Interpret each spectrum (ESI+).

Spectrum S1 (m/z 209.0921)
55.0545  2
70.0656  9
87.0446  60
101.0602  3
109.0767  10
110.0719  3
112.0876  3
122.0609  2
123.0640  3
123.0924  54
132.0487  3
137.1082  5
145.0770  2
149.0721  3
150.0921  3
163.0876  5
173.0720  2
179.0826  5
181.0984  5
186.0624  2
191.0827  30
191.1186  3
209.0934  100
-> C10H13N2O3+; most likely C10H12N2O3 as [M+H]+. No structure assigned. CE 30.
Fragment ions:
- 70.0656 C4H8N+
- 87.0446 C4H7O2+
- 101.0602 C5H9O2+
- 109.0767 C6H9N2+
- 123.0924 C7H11N2+ loss of C3H2O3
- 137.1082 C8H13N2+ loss of C2O3
- 149.0721 C8H9N2O+ loss of C2H4O2
- 150.0921 C9H12NO+ loss of CHNO2
- 163.0876 C9H11N2O+ loss of CH2O2
- 179.0826 C9H11N2O2+ loss of CH2O
- 181.0984 C9H13N2O2+ loss of CO
- 191.0827 C10H11N2O2+ loss of H2O
- 209.0934 C10H13N2O3+ precursor

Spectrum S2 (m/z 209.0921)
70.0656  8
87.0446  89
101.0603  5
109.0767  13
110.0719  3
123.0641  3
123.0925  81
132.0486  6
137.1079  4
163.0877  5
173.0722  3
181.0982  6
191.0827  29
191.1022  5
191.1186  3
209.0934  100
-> C10H13N2O3+; most likely C10H12N2O3 as [M+H]+. No structure assigned. CE 30.
Fragment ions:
- 70.0656 C4H8N+
- 87.0446 C4H7O2+
- 101.0603 C5H9O2+
- 109.0767 C6H9N2+
- 123.0925 C7H11N2+ loss of C3H2O3
- 137.1079 C8H13N2+ loss of C2O3
- 163.0877 C9H11N2O+ loss of CH2O2
- 181.0982 C9H13N2O2+ loss of CO
- 191.0827 C10H11N2O2+ loss of H2O
- 209.0934 C10H13N2O3+ precursor

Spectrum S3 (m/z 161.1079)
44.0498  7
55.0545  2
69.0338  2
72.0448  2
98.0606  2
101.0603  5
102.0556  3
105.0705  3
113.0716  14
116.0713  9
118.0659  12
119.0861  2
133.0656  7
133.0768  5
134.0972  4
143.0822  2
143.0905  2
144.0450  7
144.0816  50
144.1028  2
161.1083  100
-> C10H13N2+; most likely C10H12N2 as [M+H]+. No structure assigned. CE 20.
Structure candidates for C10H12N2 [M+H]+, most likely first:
- Tryptamine, NCCc1c[nH]c2ccccc12 22%
- tolazoline, c1ccc(CC2=NCCN2)cc1 5%
- none of these 73%
Fragment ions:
- 44.0498 C2H6N+
- 105.0705 C8H9+ loss of C2H4N2
- 118.0659 C8H8N+ loss of C2H5N
- 119.0861 C9H11+ loss of CH2N2
- 133.0768 C8H9N2+ loss of C2H4
- 134.0972 C9H12N+ loss of HCN
- 144.0816 C10H10N+ loss of NH3
- 161.1083 C10H13N2+ precursor

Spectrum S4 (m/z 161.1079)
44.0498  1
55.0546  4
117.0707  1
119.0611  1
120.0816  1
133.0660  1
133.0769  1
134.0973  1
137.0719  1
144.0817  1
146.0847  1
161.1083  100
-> C10H13N2+; most likely C10H12N2 as [M+H]+. No structure assigned. CE 20.
Fragment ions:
- 44.0498 C2H6N+
- 55.0546 C4H7+
- 117.0707 C9H9+ loss of CH4N2
- 119.0611 C7H7N2+ loss of C3H6
- 120.0816 C8H10N+ loss of C2H3N
- 133.0769 C8H9N2+ loss of C2H4
- 134.0973 C9H12N+ loss of HCN
- 144.0817 C10H10N+ loss of NH3
- 146.0847 C9H10N2+•
- 161.1083 C10H13N2+ precursor

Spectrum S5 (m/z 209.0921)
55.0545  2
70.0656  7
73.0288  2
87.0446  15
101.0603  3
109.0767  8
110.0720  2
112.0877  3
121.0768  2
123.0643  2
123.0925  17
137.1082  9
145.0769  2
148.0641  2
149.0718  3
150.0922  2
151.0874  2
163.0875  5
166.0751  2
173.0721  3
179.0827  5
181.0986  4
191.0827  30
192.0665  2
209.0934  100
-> C10H13N2O3+; most likely C10H12N2O3 as [M+H]+. No structure assigned. CE 30.
Fragment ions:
- 55.0545 C4H7+
- 70.0656 C4H8N+
- 73.0288 C3H5O2+
- 87.0446 C4H7O2+
- 101.0603 C5H9O2+
- 109.0767 C6H9N2+
- 121.0768 C7H9N2+ loss of C3H4O3
- 123.0925 C7H11N2+ loss of C3H2O3
- 137.1082 C8H13N2+ loss of C2O3
- 145.0769 C9H9N2+ loss of CH2O2 + H2O
- 149.0718 C8H9N2O+ loss of C2H4O2
- 150.0922 C9H12NO+ loss of CHNO2
- 151.0874 C8H11N2O+ loss of C2H2O2
- 163.0875 C9H11N2O+ loss of CH2O2
- 173.0721 C10H9N2O+ loss of 2 H2O
- 179.0827 C9H11N2O2+ loss of CH2O
- 181.0986 C9H13N2O2+ loss of CO
- 191.0827 C10H11N2O2+ loss of H2O
- 192.0665 C10H10NO3+ loss of NH3
- 209.0934 C10H13N2O3+ precursor

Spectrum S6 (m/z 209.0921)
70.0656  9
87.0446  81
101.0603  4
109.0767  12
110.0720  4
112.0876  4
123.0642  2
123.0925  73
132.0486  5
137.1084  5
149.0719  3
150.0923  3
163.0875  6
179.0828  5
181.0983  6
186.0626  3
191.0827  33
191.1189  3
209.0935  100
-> C10H13N2O3+; most likely C10H12N2O3 as [M+H]+. No structure assigned. CE 30.
Fragment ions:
- 70.0656 C4H8N+
- 87.0446 C4H7O2+
- 101.0603 C5H9O2+
- 109.0767 C6H9N2+
- 123.0925 C7H11N2+ loss of C3H2O3
- 137.1084 C8H13N2+ loss of C2O3
- 163.0875 C9H11N2O+ loss of CH2O2
- 179.0828 C9H11N2O2+ loss of CH2O
- 181.0983 C9H13N2O2+ loss of CO
- 191.0827 C10H11N2O2+ loss of H2O
- 209.0935 C10H13N2O3+ precursor

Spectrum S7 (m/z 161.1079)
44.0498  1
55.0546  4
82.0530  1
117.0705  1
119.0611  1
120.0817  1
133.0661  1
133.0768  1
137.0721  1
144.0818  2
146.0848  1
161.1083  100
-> C10H13N2+; most likely C10H12N2 as [M+H]+. No structure assigned. CE 20.
Fragment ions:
- 44.0498 C2H6N+
- 55.0546 C4H7+
- 117.0705 C9H9+ loss of CH4N2
- 119.0611 C7H7N2+ loss of C3H6
- 120.0817 C8H10N+ loss of C2H3N
- 133.0768 C8H9N2+ loss of C2H4
- 144.0818 C10H10N+ loss of NH3
- 146.0848 C9H10N2+•
- 161.1083 C10H13N2+ precursor

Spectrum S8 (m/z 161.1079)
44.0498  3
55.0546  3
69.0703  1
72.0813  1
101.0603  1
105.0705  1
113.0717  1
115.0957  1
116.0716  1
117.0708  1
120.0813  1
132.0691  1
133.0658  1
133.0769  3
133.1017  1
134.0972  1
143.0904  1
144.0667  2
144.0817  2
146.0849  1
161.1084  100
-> C10H13N2+; most likely C10H12N2 as [M+H]+. No structure assigned. CE 20.
Structure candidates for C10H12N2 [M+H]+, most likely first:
- tolazoline, c1ccc(CC2=NCCN2)cc1 15%
- none of these 85%
Fragment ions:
- 44.0498 C2H6N+
- 55.0546 C4H7+
- 69.0703 C5H9+ loss of C5H4N2
- 72.0813 C4H10N+ loss of C6H3N
- 105.0705 C8H9+ loss of C2H4N2
- 117.0708 C9H9+ loss of CH4N2
- 120.0813 C8H10N+ loss of C2H3N
- 132.0691 C8H8N2+•
- 133.0769 C8H9N2+ loss of C2H4
- 134.0972 C9H12N+ loss of HCN
- 144.0817 C10H10N+ loss of NH3
- 161.1084 C10H13N2+ precursor

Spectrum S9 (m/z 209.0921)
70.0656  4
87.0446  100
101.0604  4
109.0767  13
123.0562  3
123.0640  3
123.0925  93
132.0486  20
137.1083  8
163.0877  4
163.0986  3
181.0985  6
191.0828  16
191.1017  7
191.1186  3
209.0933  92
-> C10H13N2O3+; most likely C10H12N2O3 as [M+H]+. No structure assigned. CE 30.
Fragment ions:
- 70.0656 C4H8N+
- 87.0446 C4H7O2+
- 101.0604 C5H9O2+
- 109.0767 C6H9N2+
- 123.0925 C7H11N2+ loss of C3H2O3
- 137.1083 C8H13N2+ loss of C2O3
- 181.0985 C9H13N2O2+ loss of CO
- 191.0828 C10H11N2O2+ loss of H2O
- 209.0933 C10H13N2O3+ precursor

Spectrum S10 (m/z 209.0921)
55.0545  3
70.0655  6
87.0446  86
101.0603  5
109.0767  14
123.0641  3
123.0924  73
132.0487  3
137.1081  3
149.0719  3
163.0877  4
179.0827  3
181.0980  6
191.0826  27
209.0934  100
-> C10H13N2O3+; most likely C10H12N2O3 as [M+H]+. No structure assigned. CE 30.
Fragment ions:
- 70.0655 C4H8N+
- 87.0446 C4H7O2+
- 101.0603 C5H9O2+
- 109.0767 C6H9N2+
- 123.0924 C7H11N2+ loss of C3H2O3
- 163.0877 C9H11N2O+ loss of CH2O2
- 181.0980 C9H13N2O2+ loss of CO
- 191.0826 C10H11N2O2+ loss of H2O
- 209.0934 C10H13N2O3+ precursor

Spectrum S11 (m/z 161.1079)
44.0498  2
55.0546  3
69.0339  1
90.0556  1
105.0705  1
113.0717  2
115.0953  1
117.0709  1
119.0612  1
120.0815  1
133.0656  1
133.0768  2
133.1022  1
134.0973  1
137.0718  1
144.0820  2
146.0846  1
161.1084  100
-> Ion formula C10H13N2+; adduct and structure open. CE 20.
Fragment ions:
- 44.0498 C2H6N+
- 55.0546 C4H7+
- 105.0705 C8H9+ loss of C2H4N2
- 117.0709 C9H9+ loss of CH4N2
- 119.0612 C7H7N2+ loss of C3H6
- 120.0815 C8H10N+ loss of C2H3N
- 133.0768 C8H9N2+ loss of C2H4
- 134.0973 C9H12N+ loss of HCN
- 144.0820 C10H10N+ loss of NH3
- 146.0846 C9H10N2+•
- 161.1084 C10H13N2+ precursor

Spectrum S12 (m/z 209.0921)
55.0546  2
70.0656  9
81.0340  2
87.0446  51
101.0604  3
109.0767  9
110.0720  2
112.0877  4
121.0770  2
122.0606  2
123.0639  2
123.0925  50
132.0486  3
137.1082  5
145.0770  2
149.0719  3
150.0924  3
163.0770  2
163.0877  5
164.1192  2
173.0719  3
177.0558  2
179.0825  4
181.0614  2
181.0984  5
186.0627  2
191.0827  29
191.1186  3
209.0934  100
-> C10H13N2O3+; most likely C10H12N2O3 as [M+H]+. No structure assigned. CE 30.
Fragment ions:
- 55.0546 C4H7+
- 70.0656 C4H8N+
- 87.0446 C4H7O2+
- 101.0604 C5H9O2+
- 109.0767 C6H9N2+
- 123.0925 C7H11N2+ loss of C3H2O3
- 137.1082 C8H13N2+ loss of C2O3
- 149.0719 C8H9N2O+ loss of C2H4O2
- 150.0924 C9H12NO+ loss of CHNO2
- 163.0877 C9H11N2O+ loss of CH2O2
- 173.0719 C10H9N2O+ loss of 2 H2O
- 179.0825 C9H11N2O2+ loss of CH2O
- 181.0984 C9H13N2O2+ loss of CO
- 191.0827 C10H11N2O2+ loss of H2O
- 209.0934 C10H13N2O3+ precursor

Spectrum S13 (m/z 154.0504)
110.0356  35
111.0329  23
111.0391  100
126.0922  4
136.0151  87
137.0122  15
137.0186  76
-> Not annotated. CE 40.

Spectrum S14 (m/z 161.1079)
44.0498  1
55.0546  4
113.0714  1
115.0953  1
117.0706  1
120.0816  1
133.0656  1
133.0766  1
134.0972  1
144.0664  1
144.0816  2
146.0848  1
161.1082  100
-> C10H13N2+; most likely C10H12N2 as [M+H]+. No structure assigned. CE 20.
Fragment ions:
- 44.0498 C2H6N+
- 55.0546 C4H7+
- 117.0706 C9H9+ loss of CH4N2
- 120.0816 C8H10N+ loss of C2H3N
- 133.0766 C8H9N2+ loss of C2H4
- 134.0972 C9H12N+ loss of HCN
- 144.0816 C10H10N+ loss of NH3
- 146.0848 C9H10N2+•
- 161.1082 C10H13N2+ precursor

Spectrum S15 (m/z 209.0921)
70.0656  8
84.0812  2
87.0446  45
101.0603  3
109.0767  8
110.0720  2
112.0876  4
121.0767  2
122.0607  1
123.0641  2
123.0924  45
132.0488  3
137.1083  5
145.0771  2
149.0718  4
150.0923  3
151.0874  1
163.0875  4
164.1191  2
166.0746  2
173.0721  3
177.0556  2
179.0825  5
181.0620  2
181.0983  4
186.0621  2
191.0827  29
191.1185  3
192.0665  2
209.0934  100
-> C10H13N2O3+; most likely C10H12N2O3 as [M+H]+. No structure assigned. CE 30.
Fragment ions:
- 70.0656 C4H8N+
- 87.0446 C4H7O2+
- 101.0603 C5H9O2+
- 109.0767 C6H9N2+
- 121.0767 C7H9N2+ loss of C3H4O3
- 123.0924 C7H11N2+ loss of C3H2O3
- 137.1083 C8H13N2+ loss of C2O3
- 145.0771 C9H9N2+ loss of CH2O2 + H2O
- 149.0718 C8H9N2O+ loss of C2H4O2
- 150.0923 C9H12NO+ loss of CHNO2
- 163.0875 C9H11N2O+ loss of CH2O2
- 173.0721 C10H9N2O+ loss of 2 H2O
- 179.0825 C9H11N2O2+ loss of CH2O
- 181.0983 C9H13N2O2+ loss of CO
- 191.0827 C10H11N2O2+ loss of H2O
- 209.0934 C10H13N2O3+ precursor

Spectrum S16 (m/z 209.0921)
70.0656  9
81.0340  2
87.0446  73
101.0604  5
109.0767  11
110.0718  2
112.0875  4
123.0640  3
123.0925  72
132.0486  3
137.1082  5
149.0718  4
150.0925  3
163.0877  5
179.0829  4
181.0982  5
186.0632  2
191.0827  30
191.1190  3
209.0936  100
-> C10H13N2O3+; most likely C10H12N2O3 as [M+H]+. No structure assigned. CE 30.
Fragment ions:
- 70.0656 C4H8N+
- 87.0446 C4H7O2+
- 101.0604 C5H9O2+
- 109.0767 C6H9N2+
- 123.0925 C7H11N2+ loss of C3H2O3
- 137.1082 C8H13N2+ loss of C2O3
- 149.0718 C8H9N2O+ loss of C2H4O2
- 163.0877 C9H11N2O+ loss of CH2O2
- 179.0829 C9H11N2O2+ loss of CH2O
- 181.0982 C9H13N2O2+ loss of CO
- 191.0827 C10H11N2O2+ loss of H2O
- 209.0936 C10H13N2O3+ precursor

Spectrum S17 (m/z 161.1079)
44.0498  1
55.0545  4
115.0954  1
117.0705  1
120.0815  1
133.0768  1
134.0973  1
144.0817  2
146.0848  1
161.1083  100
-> C10H13N2+; most likely C10H12N2 as [M+H]+. No structure assigned. CE 20.
Fragment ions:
- 44.0498 C2H6N+
- 55.0545 C4H7+
- 117.0705 C9H9+ loss of CH4N2
- 120.0815 C8H10N+ loss of C2H3N
- 133.0768 C8H9N2+ loss of C2H4
- 134.0973 C9H12N+ loss of HCN
- 144.0817 C10H10N+ loss of NH3
- 146.0848 C9H10N2+•
- 161.1083 C10H13N2+ precursor

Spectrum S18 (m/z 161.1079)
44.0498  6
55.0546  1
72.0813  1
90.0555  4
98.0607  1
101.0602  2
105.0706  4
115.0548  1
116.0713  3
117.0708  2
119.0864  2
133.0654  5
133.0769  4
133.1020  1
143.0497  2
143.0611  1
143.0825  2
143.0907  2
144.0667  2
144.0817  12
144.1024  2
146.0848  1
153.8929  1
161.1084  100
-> Ion formula C10H13N2+; adduct and structure open. CE 20.
Fragment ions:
- 44.0498 C2H6N+
- 55.0546 C4H7+
- 72.0813 C4H10N+ loss of C6H3N
- 105.0706 C8H9+ loss of C2H4N2
- 115.0548 C9H7+ loss of CH6N2
- 117.0708 C9H9+ loss of CH4N2
- 119.0864 C9H11+ loss of CH2N2
- 133.0769 C8H9N2+ loss of C2H4
- 144.0817 C10H10N+ loss of NH3
- 161.1084 C10H13N2+ precursor

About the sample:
Instrument: Thermo Orbitrap Exploris 480
Clinical group: ME/CFS patient
Extract: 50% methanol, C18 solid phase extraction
Material: feces
Sample: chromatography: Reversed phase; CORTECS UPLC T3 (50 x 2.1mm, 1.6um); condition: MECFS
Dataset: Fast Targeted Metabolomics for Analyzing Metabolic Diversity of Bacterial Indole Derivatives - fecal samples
